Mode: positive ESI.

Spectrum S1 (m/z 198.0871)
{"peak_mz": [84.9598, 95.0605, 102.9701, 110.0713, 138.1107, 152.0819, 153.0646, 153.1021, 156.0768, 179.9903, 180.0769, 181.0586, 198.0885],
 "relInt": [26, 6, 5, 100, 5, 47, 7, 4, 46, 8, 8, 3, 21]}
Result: [M+H]+ of C8H11N3O3. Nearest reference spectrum N-Acetylhistidine, c1(CC(NC(C)=O)C(=O)O)c[nH]cn1; the fit is partial, so an isomer is as likely. (Organic acids and derivatives / Carboxylic acids and derivatives). Observed at 0.3 min.
Assigned peaks: m/z 95.0605 C5H7N2+ | m/z 110.0713 C5H8N3+ | m/z 152.0819 C7H10N3O+ | m/z 156.0768 C6H10N3O2+ | m/z 180.0769 C8H10N3O2+ | m/z 198.0885 precursor

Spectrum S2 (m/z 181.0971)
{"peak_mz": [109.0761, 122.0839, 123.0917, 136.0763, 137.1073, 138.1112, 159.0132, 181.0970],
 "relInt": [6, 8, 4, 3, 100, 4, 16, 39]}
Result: The ion is C9H13N2O2+. Observed at 0.3 min.
Assigned peaks: m/z 109.0761 C6H9N2+ | m/z 123.0917 C7H11N2+ | m/z 137.1073 C8H13N2+ | m/z 181.0970 precursor

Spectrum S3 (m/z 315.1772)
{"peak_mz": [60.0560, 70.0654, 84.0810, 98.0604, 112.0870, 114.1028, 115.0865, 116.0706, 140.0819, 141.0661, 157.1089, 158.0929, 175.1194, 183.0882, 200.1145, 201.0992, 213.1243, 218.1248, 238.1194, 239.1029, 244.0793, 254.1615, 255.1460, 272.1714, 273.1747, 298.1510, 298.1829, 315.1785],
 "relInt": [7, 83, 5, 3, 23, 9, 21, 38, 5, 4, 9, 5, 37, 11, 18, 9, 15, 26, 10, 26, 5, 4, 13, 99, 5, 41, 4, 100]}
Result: C12H23N6O4+; most likely C12H22N6O4 as [M+H]+. No structure assigned. Likely class: Polypeptides. Observed at 0.4 min.
Assigned peaks: m/z 70.0654 C4H8N+ | m/z 84.0810 C5H10N+ | m/z 112.0870 C5H10N3+ | m/z 114.1028 C5H12N3+ | m/z 115.0865 C5H11N2O+ | m/z 116.0706 C5H10NO2+ | m/z 140.0819 C6H10N3O+ | m/z 141.0661 C6H9N2O2+ | m/z 157.1089 C6H13N4O+ | m/z 158.0929 C6H12N3O2+ | m/z 175.1194 C6H15N4O2+ | m/z 183.0882 C7H11N4O2+ | m/z 200.1145 C7H14N5O2+ | m/z 201.0992 C7H13N4O3+ | m/z 213.1243 C10H17N2O3+ | m/z 218.1248 C7H16N5O3+ | m/z 238.1194 C11H16N3O3+ | m/z 255.1460 C11H19N4O3+ | m/z 272.1714 C11H22N5O3+ | m/z 298.1510 C12H20N5O4+ | m/z 315.1785 precursor

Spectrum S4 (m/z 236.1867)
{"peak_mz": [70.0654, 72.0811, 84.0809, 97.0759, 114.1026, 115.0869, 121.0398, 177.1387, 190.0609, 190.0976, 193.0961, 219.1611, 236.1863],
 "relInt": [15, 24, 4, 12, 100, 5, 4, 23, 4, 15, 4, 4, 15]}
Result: Ion formula probably C12H22N5+. Observed at 0.4 min.
Assigned peaks: m/z 70.0654 C4H8N+ | m/z 72.0811 C4H10N+ | m/z 84.0809 C5H10N+ | m/z 97.0759 C5H9N2+ | m/z 114.1026 C5H12N3+ | m/z 177.1387 C11H17N2+ | m/z 236.1863 precursor

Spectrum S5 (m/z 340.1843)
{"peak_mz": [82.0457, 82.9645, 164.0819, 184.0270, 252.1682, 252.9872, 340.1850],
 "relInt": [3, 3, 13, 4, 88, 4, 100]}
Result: The ion is C14H27N3NaO5+. Another ion of the same compound would help confirm this. Observed at 0.5 min.
Assigned peaks: m/z 164.0819 C8H10N3O+ | m/z 252.1682 C11H23N3NaO2+ | m/z 340.1850 precursor

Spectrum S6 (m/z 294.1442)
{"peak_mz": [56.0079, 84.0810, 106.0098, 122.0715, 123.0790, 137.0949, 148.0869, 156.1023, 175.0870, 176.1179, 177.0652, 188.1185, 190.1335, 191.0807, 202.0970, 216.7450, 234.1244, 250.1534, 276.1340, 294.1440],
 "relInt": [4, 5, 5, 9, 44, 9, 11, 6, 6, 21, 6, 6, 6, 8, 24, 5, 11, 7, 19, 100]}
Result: Ion formula probably C14H20N3O4+. Another ion of the same compound would help confirm this. Observed at 0.6 min.
Assigned peaks: m/z 84.0810 C5H10N+ | m/z 122.0715 C6H8N3+ | m/z 123.0790 C6H9N3+• | m/z 137.0949 C7H11N3+• | m/z 148.0869 C8H10N3+ | m/z 156.1023 C8H14NO2+ | m/z 175.0870 C10H11N2O+ | m/z 176.1179 C10H14N3+ | m/z 177.0652 C9H9N2O2+ | m/z 188.1185 C11H14N3+ | m/z 190.1335 C11H16N3+ | m/z 191.0807 C10H11N2O2+ | m/z 202.0970 C11H12N3O+ | m/z 234.1244 C12H16N3O2+ | m/z 276.1340 C14H18N3O3+ | m/z 294.1440 precursor

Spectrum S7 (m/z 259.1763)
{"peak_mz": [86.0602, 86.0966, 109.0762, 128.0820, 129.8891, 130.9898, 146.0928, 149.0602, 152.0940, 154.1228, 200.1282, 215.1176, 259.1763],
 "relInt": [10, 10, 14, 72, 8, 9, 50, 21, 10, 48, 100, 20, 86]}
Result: C11H23N4O3+; most likely C11H22N4O3 as [M+H]+. No structure assigned. Likely class: Carboxylic acids and derivatives. Observed at 1.7 min.
Assigned peaks: m/z 86.0602 C4H8NO+ | m/z 86.0966 C5H12N+ | m/z 109.0762 C6H9N2+ | m/z 128.0820 C5H10N3O+ | m/z 146.0928 C5H12N3O2+ | m/z 152.0940 C8H12N2O+• | m/z 154.1228 C9H16NO+ | m/z 200.1282 C10H18NO3+ | m/z 259.1763 precursor

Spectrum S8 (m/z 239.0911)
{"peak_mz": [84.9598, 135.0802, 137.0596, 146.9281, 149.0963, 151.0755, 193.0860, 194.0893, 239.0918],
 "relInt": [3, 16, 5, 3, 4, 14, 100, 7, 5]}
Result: C12H15O5+; most likely C12H14O5 as [M+H]+. No structure assigned. Observed at 2.0 min.
Assigned peaks: m/z 135.0802 C9H11O+ | m/z 137.0596 C8H9O2+ | m/z 151.0755 C9H11O2+ | m/z 193.0860 C11H13O3+ | m/z 239.0918 precursor

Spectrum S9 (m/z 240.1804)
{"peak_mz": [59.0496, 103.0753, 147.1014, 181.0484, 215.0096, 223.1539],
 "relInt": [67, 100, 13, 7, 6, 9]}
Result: [M+NH4]+ of C10H22O5: Tetraglyme, COCCOCCOCCOCCOC. Likely class: Organooxygen compounds. Observed at 2.4 min.
Possible structures for C10H22O5 [M+NH4]+ (probability): 98% Tetraglyme, COCCOCCOCCOCCOC | 2% something else
Assigned peaks: m/z 59.0496 C3H7O+ | m/z 103.0753 C5H11O2+ (*CCOCCOC) | m/z 147.1014 C7H15O3+ (*CCOCCOCCOC) | m/z 223.1539 C10H23O5+

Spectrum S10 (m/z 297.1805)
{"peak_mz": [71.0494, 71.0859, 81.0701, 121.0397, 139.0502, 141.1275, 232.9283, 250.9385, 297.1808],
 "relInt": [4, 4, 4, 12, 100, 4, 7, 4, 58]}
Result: Ion formula probably C15H25N2O4+. Another ion of the same compound would help confirm this. Observed at 2.8 min.
Assigned peaks: m/z 71.0859 C5H11+ | m/z 81.0701 C6H9+ | m/z 121.0397 C6H5N2O+ | m/z 139.0502 C6H7N2O2+ | m/z 297.1808 precursor

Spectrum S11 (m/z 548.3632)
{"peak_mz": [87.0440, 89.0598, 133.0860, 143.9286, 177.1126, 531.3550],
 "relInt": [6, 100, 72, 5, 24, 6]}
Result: C24H54NO12+; most likely C24H50O12 as [M+NH4]+. No structure assigned. Likely class: Organooxygen compounds. Observed at 2.9 min.
Possible structures for C24H50O12 [M+NH4]+ (probability): 13% CCOCCOCCOCCOCCOCCOCCOCCOCCOCCOCCOCCO (in silico) | 87% something else
Assigned peaks: m/z 87.0440 C4H7O2+ | m/z 89.0598 C4H9O2+ | m/z 133.0860 C6H13O3+ | m/z 177.1126 C8H17O4+

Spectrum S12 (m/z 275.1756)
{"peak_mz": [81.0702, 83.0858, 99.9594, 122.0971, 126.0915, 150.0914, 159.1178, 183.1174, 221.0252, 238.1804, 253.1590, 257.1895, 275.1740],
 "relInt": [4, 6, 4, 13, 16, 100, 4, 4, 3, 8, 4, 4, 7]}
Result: The ion is C16H23N2O2+. Observed at 3.2 min.
Assigned peaks: m/z 83.0858 C6H11+ | m/z 122.0971 C8H12N+ | m/z 126.0915 C7H12NO+ | m/z 150.0914 C9H12NO+ | m/z 275.1740 precursor

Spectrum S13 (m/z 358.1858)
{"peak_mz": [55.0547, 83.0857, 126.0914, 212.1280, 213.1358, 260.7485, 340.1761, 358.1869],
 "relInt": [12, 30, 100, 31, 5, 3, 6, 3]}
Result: Level 4: C17H28NO7+. Observed at 3.2 min.
Assigned peaks: m/z 55.0547 C4H7+ | m/z 83.0857 C6H11+ | m/z 126.0914 C7H12NO+ | m/z 212.1280 C11H18NO3+ | m/z 340.1761 C17H26NO6+ | m/z 358.1869 precursor

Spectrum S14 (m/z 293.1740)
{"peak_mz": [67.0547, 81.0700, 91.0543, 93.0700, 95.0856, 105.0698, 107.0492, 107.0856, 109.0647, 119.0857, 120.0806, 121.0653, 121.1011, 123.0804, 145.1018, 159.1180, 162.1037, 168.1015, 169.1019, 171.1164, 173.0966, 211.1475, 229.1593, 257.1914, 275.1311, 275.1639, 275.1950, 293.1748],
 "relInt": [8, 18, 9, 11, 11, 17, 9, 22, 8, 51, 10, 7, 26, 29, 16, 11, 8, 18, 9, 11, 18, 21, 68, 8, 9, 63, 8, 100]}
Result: Precursor ion composition C17H25O4+; no structure assigned. Observed at 3.3 min.
Assigned peaks: m/z 67.0547 C5H7+ | m/z 81.0700 C6H9+ | m/z 91.0543 C7H7+ | m/z 93.0700 C7H9+ | m/z 95.0856 C7H11+ | m/z 105.0698 C8H9+ | m/z 107.0492 C7H7O+ | m/z 107.0856 C8H11+ | m/z 109.0647 C7H9O+ | m/z 119.0857 C9H11+ | m/z 121.0653 C8H9O+ | m/z 121.1011 C9H13+ | m/z 123.0804 C8H11O+ | m/z 145.1018 C11H13+ | m/z 162.1037 C11H14O+• | m/z 171.1164 C13H15+ | m/z 173.0966 C12H13O+ | m/z 211.1475 C16H19+ | m/z 229.1593 C16H21O+ | m/z 275.1639 C17H23O3+ | m/z 293.1748 precursor

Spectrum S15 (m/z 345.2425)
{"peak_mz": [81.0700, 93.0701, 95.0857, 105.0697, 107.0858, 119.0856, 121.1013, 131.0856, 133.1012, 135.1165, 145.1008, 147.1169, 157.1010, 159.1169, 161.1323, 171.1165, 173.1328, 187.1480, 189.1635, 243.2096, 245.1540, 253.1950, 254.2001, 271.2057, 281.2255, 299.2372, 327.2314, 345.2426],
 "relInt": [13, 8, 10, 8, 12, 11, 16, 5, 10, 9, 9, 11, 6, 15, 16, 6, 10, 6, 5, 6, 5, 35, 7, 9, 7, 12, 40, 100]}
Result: Level 3: related to the [M+H-H2O]+ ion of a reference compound, COC(=O)C1(C)CCCC2(C)C3CCC4CC3(CCC12)CC4C(=O)O, with +CH2 (+14.0157 Da). Ion formula C22H33O3+. The scaffold is a hypothesis. Observed at 3.5 min.
Assigned peaks: m/z 81.0700 C6H9+ | m/z 93.0701 C7H9+ | m/z 95.0857 C7H11+ | m/z 105.0697 C8H9+ | m/z 107.0858 C8H11+ | m/z 119.0856 C9H11+ | m/z 121.1013 C9H13+ | m/z 131.0856 C10H11+ | m/z 133.1012 C10H13+ | m/z 135.1165 C10H15+ | m/z 145.1008 C11H13+ | m/z 147.1169 C11H15+ | m/z 157.1010 C12H13+ | m/z 159.1169 C12H15+ | m/z 161.1323 C12H17+ | m/z 171.1165 C13H15+ | m/z 173.1328 C13H17+ | m/z 187.1480 C14H19+ | m/z 189.1635 C14H21+ | m/z 253.1950 C19H25+ | m/z 271.2057 C19H27O+ | m/z 327.2314 C22H31O2+ | m/z 345.2426 precursor

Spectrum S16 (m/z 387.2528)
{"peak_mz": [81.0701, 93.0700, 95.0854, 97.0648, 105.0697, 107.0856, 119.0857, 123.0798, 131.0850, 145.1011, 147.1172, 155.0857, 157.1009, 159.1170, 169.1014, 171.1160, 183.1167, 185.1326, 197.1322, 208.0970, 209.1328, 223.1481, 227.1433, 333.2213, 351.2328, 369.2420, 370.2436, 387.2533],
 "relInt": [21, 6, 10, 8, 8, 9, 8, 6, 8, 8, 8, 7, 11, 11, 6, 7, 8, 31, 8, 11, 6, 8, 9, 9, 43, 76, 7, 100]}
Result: Level 3: related to the [M+H-H2O]+ ion of Gitoxigenin, CC12CCC(O)CC1CCC1C2CCC2(C)C(C3=CC(=O)OC3)C(O)CC12O, with +CH2 (+14.0157 Da). Ion formula C24H35O4+. The scaffold is a hypothesis. Observed at 3.6 min.
Assigned peaks: m/z 81.0701 C6H9+ | m/z 93.0700 C7H9+ | m/z 95.0854 C7H11+ | m/z 105.0697 C8H9+ | m/z 107.0856 C8H11+ | m/z 119.0857 C9H11+ | m/z 123.0798 C8H11O+ | m/z 131.0850 C10H11+ | m/z 145.1011 C11H13+ | m/z 147.1172 C11H15+ | m/z 155.0857 C12H11+ | m/z 157.1009 C12H13+ | m/z 159.1170 C12H15+ | m/z 169.1014 C13H13+ | m/z 171.1160 C13H15+ | m/z 183.1167 C14H15+ | m/z 185.1326 C14H17+ | m/z 197.1322 C15H17+ | m/z 209.1328 C16H17+ | m/z 223.1481 C17H19+ | m/z 333.2213 C24H29O+ | m/z 351.2328 C24H31O2+ | m/z 369.2420 C24H33O3+ | m/z 387.2533 precursor

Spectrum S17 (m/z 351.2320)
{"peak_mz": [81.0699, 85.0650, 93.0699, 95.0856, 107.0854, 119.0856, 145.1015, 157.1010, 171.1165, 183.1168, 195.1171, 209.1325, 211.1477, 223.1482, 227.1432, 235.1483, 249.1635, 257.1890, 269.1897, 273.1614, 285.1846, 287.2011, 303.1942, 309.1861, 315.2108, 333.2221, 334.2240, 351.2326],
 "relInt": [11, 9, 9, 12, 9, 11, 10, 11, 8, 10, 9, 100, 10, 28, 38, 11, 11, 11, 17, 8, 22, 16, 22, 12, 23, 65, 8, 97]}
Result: Ion formula probably C24H31O2+. Observed at 4.0 min.
Assigned peaks: m/z 81.0699 C6H9+ | m/z 85.0650 C5H9O+ | m/z 93.0699 C7H9+ | m/z 95.0856 C7H11+ | m/z 107.0854 C8H11+ | m/z 119.0856 C9H11+ | m/z 145.1015 C11H13+ | m/z 157.1010 C12H13+ | m/z 171.1165 C13H15+ | m/z 183.1168 C14H15+ | m/z 195.1171 C15H15+ | m/z 209.1325 C16H17+ | m/z 211.1477 C16H19+ | m/z 223.1482 C17H19+ | m/z 227.1432 C16H19O+ | m/z 235.1483 C18H19+ | m/z 249.1635 C19H21+ | m/z 257.1890 C18H25O+ | m/z 269.1897 C19H25O+ | m/z 285.1846 C19H25O2+ | m/z 287.2011 C19H27O2+ | m/z 309.1861 C21H25O2+ | m/z 315.2108 C24H27+ | m/z 333.2221 C24H29O+ | m/z 351.2326 precursor

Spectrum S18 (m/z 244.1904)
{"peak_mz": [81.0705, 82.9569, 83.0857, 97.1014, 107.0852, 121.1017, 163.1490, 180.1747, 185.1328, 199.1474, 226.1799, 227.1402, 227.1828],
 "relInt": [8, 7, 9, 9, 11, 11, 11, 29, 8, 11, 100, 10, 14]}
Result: C13H26NO3+; most likely C13H25NO3 as [M+H]+. No structure assigned. Observed at 4.3 min.
Assigned peaks: m/z 81.0705 C6H9+ | m/z 83.0857 C6H11+ | m/z 97.1014 C7H13+ | m/z 107.0852 C8H11+ | m/z 121.1017 C9H13+ | m/z 163.1490 C12H19+ | m/z 180.1747 C12H22N+ | m/z 226.1799 C13H24NO2+

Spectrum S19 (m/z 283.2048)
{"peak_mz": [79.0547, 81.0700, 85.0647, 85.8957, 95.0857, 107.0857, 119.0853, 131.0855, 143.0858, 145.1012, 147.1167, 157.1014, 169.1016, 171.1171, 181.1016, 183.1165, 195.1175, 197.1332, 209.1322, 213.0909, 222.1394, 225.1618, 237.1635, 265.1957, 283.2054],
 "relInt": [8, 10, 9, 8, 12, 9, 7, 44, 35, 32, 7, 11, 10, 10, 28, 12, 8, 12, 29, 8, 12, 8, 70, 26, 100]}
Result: The ion is C20H27O+. Observed at 4.3 min.
Assigned peaks: m/z 79.0547 C6H7+ | m/z 81.0700 C6H9+ | m/z 85.0647 C5H9O+ | m/z 95.0857 C7H11+ | m/z 107.0857 C8H11+ | m/z 119.0853 C9H11+ | m/z 131.0855 C10H11+ | m/z 143.0858 C11H11+ | m/z 145.1012 C11H13+ | m/z 147.1167 C11H15+ | m/z 157.1014 C12H13+ | m/z 169.1016 C13H13+ | m/z 171.1171 C13H15+ | m/z 181.1016 C14H13+ | m/z 183.1165 C14H15+ | m/z 195.1175 C15H15+ | m/z 197.1332 C15H17+ | m/z 209.1322 C16H17+ | m/z 222.1394 C17H18+• | m/z 237.1635 C18H21+ | m/z 265.1957 C20H25+ | m/z 283.2054 precursor

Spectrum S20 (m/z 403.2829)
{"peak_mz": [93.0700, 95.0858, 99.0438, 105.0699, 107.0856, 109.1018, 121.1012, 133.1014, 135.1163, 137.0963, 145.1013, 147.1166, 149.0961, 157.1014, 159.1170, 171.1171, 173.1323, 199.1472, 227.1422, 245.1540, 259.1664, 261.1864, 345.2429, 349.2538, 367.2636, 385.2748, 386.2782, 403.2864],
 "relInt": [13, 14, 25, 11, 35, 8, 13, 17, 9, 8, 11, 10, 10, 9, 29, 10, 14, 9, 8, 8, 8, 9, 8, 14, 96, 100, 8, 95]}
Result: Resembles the [M+H-H2O]+ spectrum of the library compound (CC(CCC(=O)O)C1CCC2C3CC(=O)C4CC(O)CCC4(C)C3CCC12C, m/z 373.2737); the precursor differs by +CH2O. That gives C25H39O4+. The link is tentative. Observed at 4.6 min.
Assigned peaks: m/z 95.0858 C7H11+ | m/z 105.0699 C8H9+ | m/z 107.0856 C8H11+ | m/z 109.1018 C8H13+ | m/z 121.1012 C9H13+ | m/z 133.1014 C10H13+ | m/z 135.1163 C10H15+ | m/z 137.0963 C9H13O+ | m/z 145.1013 C11H13+ | m/z 147.1166 C11H15+ | m/z 149.0961 C10H13O+ | m/z 157.1014 C12H13+ | m/z 159.1170 C12H15+ | m/z 171.1171 C13H15+ | m/z 173.1323 C13H17+ | m/z 199.1472 C15H19+ | m/z 227.1422 C16H19O+ | m/z 349.2538 C25H33O+ | m/z 367.2636 C25H35O2+ | m/z 385.2748 C25H37O3+ | m/z 403.2864 precursor

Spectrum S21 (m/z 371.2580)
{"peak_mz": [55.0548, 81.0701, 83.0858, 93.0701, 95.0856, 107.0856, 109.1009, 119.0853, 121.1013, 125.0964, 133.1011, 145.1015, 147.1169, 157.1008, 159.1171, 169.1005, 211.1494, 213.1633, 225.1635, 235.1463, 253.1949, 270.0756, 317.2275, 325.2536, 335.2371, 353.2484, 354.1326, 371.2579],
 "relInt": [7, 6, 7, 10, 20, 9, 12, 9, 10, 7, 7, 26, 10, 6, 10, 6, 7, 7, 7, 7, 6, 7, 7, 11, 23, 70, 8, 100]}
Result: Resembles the [M+H-H2O]+ spectrum of ChenoDeoxyCholic acid (CC(CCC(=O)O)C1CCC2C3C(O)CC4CC(O)CCC4(C)C3CCC12C, m/z 375.2894); the precursor differs by -H4. That gives C24H35O3+. The scaffold is a hypothesis. Observed at 4.6 min.
Assigned peaks: m/z 55.0548 C4H7+ | m/z 81.0701 C6H9+ | m/z 83.0858 C6H11+ | m/z 93.0701 C7H9+ | m/z 95.0856 C7H11+ | m/z 107.0856 C8H11+ | m/z 109.1009 C8H13+ | m/z 119.0853 C9H11+ | m/z 121.1013 C9H13+ | m/z 133.1011 C10H13+ | m/z 145.1015 C11H13+ | m/z 147.1169 C11H15+ | m/z 157.1008 C12H13+ | m/z 159.1171 C12H15+ | m/z 169.1005 C13H13+ | m/z 225.1635 C17H21+ | m/z 317.2275 C24H29+ | m/z 335.2371 C24H31O+ | m/z 353.2484 C24H33O2+ | m/z 371.2579 precursor

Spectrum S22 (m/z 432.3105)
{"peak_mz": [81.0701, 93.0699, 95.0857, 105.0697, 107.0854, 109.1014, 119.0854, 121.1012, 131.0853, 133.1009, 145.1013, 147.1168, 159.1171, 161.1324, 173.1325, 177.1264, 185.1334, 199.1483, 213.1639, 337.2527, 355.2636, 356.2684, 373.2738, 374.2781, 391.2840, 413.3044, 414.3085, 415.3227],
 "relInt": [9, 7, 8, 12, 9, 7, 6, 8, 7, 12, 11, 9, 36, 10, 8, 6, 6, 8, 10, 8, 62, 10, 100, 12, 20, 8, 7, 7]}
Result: The ion is C26H42NO4+. Another ion of the same compound would help confirm this. Observed at 5.2 min.
Assigned peaks: m/z 81.0701 C6H9+ | m/z 93.0699 C7H9+ | m/z 95.0857 C7H11+ | m/z 105.0697 C8H9+ | m/z 107.0854 C8H11+ | m/z 109.1014 C8H13+ | m/z 119.0854 C9H11+ | m/z 121.1012 C9H13+ | m/z 131.0853 C10H11+ | m/z 133.1009 C10H13+ | m/z 145.1013 C11H13+ | m/z 147.1168 C11H15+ | m/z 159.1171 C12H15+ | m/z 161.1324 C12H17+ | m/z 173.1325 C13H17+ | m/z 185.1334 C14H17+ | m/z 199.1483 C15H19+ | m/z 213.1639 C16H21+ | m/z 337.2527 C24H33O+ | m/z 355.2636 C24H35O2+ | m/z 373.2738 C24H37O3+ | m/z 391.2840 C24H39O4+

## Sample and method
Source: Rattus norvegicus
Mass spectrometer: Q Exactive
Preparation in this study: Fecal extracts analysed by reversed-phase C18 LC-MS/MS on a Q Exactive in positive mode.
Material: feces
Treatment: control diet
Setting: normal light-dark cycle
Study: ONR Primary - Rat - fecal
Keywords: ONR, Stool, metabolomics, sleep, GNPS
